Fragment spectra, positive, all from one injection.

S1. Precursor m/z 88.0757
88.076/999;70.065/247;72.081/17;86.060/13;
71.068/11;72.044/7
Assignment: Composition C4H10NO+; not identified further. Eluted at 466 s. CE 40.
Fragment ions: m/z 88.076 C4H10NO+ (precursor); m/z 70.065 C4H8N+ (H2O lost)

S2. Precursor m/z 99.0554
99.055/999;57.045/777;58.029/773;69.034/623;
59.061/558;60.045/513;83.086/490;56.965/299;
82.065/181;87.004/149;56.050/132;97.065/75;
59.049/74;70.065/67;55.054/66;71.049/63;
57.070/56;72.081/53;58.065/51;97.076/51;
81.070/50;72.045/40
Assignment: Composition C4H7N2O+; not identified further. Eluted at 470 s. CE 40.
Fragment ions: m/z 99.055 C4H7N2O+ (precursor); m/z 72.045 C3H6NO+ (HCN lost); m/z 60.045 C2H6NO+ (C2HN lost); m/z 59.049 C3H7O+ (CN2 lost); m/z 58.029 C2H4NO+ (C2H3N lost); m/z 57.045 C2H5N2+ (C2H2O lost); m/z 56.050 C3H6N+ (HNCO lost)

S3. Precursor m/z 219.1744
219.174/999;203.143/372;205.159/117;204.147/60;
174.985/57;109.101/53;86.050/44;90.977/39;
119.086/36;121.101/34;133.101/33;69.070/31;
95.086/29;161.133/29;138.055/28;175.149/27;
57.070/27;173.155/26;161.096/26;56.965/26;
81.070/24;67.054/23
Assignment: Composition C15H23O+; not identified further. Eluted at 471 s. CE 40.
Fragment ions: m/z 219.174 C15H23O+ (precursor); m/z 205.159 C14H21O+ (CH2 lost); m/z 203.143 C14H19O+ (CH4 lost); m/z 175.149 C13H19+ (C2H4O lost); m/z 161.133 C12H17+ (C3H6O lost); m/z 161.096 C11H13O+ (C4H10 lost); m/z 133.101 C10H13+ (C5H10O lost); m/z 121.101 C9H13+ (C6H10O lost); m/z 119.086 C9H11+ (C6H12O lost); m/z 109.101 C8H13+ (C7H10O lost); m/z 95.086 C7H11+ (C8H12O lost); m/z 81.070 C6H9+ (C9H14O lost); m/z 69.070 C5H9+ (C10H14O lost); m/z 67.054 C5H7+ (C10H16O lost); m/z 57.070 C4H9+ (C11H14O lost)

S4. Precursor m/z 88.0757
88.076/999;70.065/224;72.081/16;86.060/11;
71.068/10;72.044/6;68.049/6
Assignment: Composition C4H10NO+; not identified further. Eluted at 477 s. CE 40.
Fragment ions: m/z 88.076 C4H10NO+ (precursor); m/z 70.065 C4H8N+ (H2O lost)

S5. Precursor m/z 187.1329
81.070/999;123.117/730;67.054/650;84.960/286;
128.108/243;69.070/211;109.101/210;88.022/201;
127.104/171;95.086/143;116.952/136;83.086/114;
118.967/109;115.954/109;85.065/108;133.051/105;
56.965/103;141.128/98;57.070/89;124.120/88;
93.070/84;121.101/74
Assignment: Composition C10H19O3+; not identified further. Eluted at 487 s. CE 40.
Structure candidates for C10H18O3 [M+H]+, most likely first: 10% Cyclobutyrol, CCC(C(=O)O)C1(O)CCCCC1; 90% not listed
Fragment ions: m/z 141.128 C9H17O+ (CH2O2 lost); m/z 123.117 C9H15+ (CH2O2 + H2O lost); m/z 121.101 C9H13+ (CH6O3 lost); m/z 109.101 C8H13+ (C2H6O3 lost); m/z 95.086 C7H11+ (C3H8O3 lost); m/z 93.070 C7H9+ (C3H10O3 lost); m/z 85.065 C5H9O+ (C5H10O2 lost); m/z 83.086 C6H11+ (C4H8O3 lost); m/z 81.070 C6H9+ (C4H10O3 lost); m/z 69.070 C5H9+ (C5H10O3 lost); m/z 67.054 C5H7+ (C5H12O3 lost); m/z 57.070 C4H9+ (C6H10O3 lost)

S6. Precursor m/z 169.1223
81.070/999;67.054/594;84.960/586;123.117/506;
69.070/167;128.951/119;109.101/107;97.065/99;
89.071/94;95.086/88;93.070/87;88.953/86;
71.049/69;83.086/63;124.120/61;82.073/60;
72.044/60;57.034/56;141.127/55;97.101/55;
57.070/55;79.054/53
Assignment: Composition C10H17O2+; not identified further. Eluted at 487 s. CE 40.
Fragment ions: m/z 141.127 C9H17O+ (CO lost); m/z 123.117 C9H15+ (CH2O2 lost); m/z 109.101 C8H13+ (C2H4O2 lost); m/z 97.101 C7H13+ (C3H4O2 lost); m/z 97.065 C6H9O+ (C4H8O lost); m/z 95.086 C7H11+ (C3H6O2 lost); m/z 93.070 C7H9+ (C3H8O2 lost); m/z 83.086 C6H11+ (C4H6O2 lost); m/z 81.070 C6H9+ (C4H8O2 lost); m/z 79.054 C6H7+ (C4H10O2 lost); m/z 71.049 C4H7O+ (C6H10O lost); m/z 69.070 C5H9+ (C5H8O2 lost); m/z 67.054 C5H7+ (C5H10O2 lost); m/z 57.070 C4H9+ (C6H8O2 lost); m/z 57.034 C3H5O+ (C7H12O lost)

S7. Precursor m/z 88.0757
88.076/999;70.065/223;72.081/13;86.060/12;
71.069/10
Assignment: C4H10NO+; most likely C4H9NO as [M+H]+. No structure assigned. Eluted at 488 s. CE 40.
Fragment ions: m/z 88.076 C4H10NO+ (precursor); m/z 70.065 C4H8N+ (H2O lost)

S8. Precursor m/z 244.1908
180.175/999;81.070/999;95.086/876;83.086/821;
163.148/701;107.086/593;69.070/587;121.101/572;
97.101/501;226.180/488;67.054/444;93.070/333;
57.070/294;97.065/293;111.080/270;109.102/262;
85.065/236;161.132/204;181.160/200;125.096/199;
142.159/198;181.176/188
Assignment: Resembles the [M+H]+ spectrum of Brassylic acid (O=C(O)CCCCCCCCCCCC(=O)O, m/z 245.1747); the precursor differs by +HN -O. Ion C13H26NO3+, neutral C13H25NO3. Most simply O replaced by NH (such as acid to amide), position undetermined. Treat the relationship as a lead only. Eluted at 495 s. CE 40.
Fragment ions: m/z 226.180 C13H24NO2+ (H2O lost); m/z 180.175 C12H22N+ (CH2O2 + H2O lost); m/z 163.148 C12H19+ (CH7NO3 lost); m/z 125.096 C8H13O+ (C5H13NO2 lost); m/z 121.101 C9H13+ (C4H13NO3 lost); m/z 111.080 C7H11O+ (C6H15NO2 lost); m/z 109.102 C8H13+ (C5H13NO3 lost); m/z 107.086 C8H11+ (C5H15NO3 lost); m/z 97.101 C7H13+ (C6H13NO3 lost); m/z 97.065 C6H9O+ (C7H17NO2 lost); m/z 95.086 C7H11+ (C6H15NO3 lost); m/z 93.070 C7H9+ (C6H17NO3 lost); m/z 85.065 C5H9O+ (C8H17NO2 lost); m/z 83.086 C6H11+ (C7H15NO3 lost); m/z 81.070 C6H9+ (C7H17NO3 lost); m/z 69.070 C5H9+ (C8H17NO3 lost); m/z 67.054 C5H7+ (C8H19NO3 lost); m/z 57.070 C4H9+ (C9H17NO3 lost)

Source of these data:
Species: Caenorhabditis elegans
Method: positive mode
Treatment: heat shock
Extract: Unfractionated
Study: Heatshock response of C. elegans using IROA (II)
Repository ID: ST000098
